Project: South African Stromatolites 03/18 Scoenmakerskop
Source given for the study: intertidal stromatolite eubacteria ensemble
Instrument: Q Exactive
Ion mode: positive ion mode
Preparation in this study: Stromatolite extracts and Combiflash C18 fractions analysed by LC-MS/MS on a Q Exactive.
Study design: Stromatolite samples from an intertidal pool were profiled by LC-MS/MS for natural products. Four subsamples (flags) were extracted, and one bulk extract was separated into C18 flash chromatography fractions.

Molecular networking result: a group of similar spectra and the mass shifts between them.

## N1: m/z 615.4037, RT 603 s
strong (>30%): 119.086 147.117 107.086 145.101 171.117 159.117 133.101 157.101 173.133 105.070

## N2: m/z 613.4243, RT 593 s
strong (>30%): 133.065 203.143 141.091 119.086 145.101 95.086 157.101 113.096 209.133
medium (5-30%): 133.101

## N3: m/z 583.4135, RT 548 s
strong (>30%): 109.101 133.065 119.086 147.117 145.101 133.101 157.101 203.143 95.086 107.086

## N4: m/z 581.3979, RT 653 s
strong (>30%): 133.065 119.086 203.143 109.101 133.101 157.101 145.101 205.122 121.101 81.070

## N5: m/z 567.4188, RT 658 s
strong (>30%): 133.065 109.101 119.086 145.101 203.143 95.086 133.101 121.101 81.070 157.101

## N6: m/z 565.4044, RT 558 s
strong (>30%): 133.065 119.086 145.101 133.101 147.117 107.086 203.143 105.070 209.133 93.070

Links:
N3 - N6: 18.009 (+H2O)
N1 - N6: 49.999 (+H2O3)
N2 - N6: 48.020 (+CH4O2)
N4 - N6: 15.994 (+O)
N3 - N5: 15.995 (+O)

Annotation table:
N6: Main product ions: 145.101 C11H13+, 133.065 C9H9O+, 119.086 C9H11+. Tentative: Canthaxanthin (Euglenanone) (C40H52O2, [M+H]+), C(C=CC=C(C)C=CC=C(C)C=CC1=C(C)C(=O)CCC1(C)C)=C(C)C=CC=C(C)C=CC1=C(C)C(=O)CCC1(C)C, or a close isomer.
N3: Level 3: related to the [M+H]+ ion of Astaxanthin, CC(C=CC=C(C)C=CC1C(C)C(=O)C(=O)CC1(C)C)=CC=CC=C(C)C=CC=C(C)C=CC1C(C)C(=O)C(=O)CC1(C)C, with +H2 -O (-13.9793 Da). Ion C40H55O3+, neutral C40H54O3. The scaffold is a hypothesis.
N1: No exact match. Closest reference: Nostoxanthin, CC(C=CC=C(C)C=CC1=C(C)CC(O)C(O)C1(C)C)=CC=CC=C(C)C=CC=C(C)C=CC1=C(C)CC(O)C(O)C1(C)C ([M+H]+ 601.4251), shifted by +13.9793 (+O -H2). Ion C40H55O5+, neutral C40H54O5. Reads as CH2 oxidized to a carbonyl. The scaffold is a hypothesis.
N2: Fragment formulas: 203.143 C14H19O+, 141.091 C8H13O2+, 133.065 C9H9O+. Ion formula probably C41H57O4+.
N4: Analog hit: Canthaxanthin (Euglenanone) | CC(C=CC=C(C)C=CC1=C(C)C(=O)CCC1(C)C)=CC=CC=C(C)C=CC=C(C)C=CC1=C(C)C(=O)CCC1(C)C | [M+H]+ | delta +15.9949 | +O. That gives C40H52O3 ([M+H]+). Treat the relationship as a lead only.
N5: Ion formula C40H55O2+; adduct and structure open. Likely class: Prenol lipids.
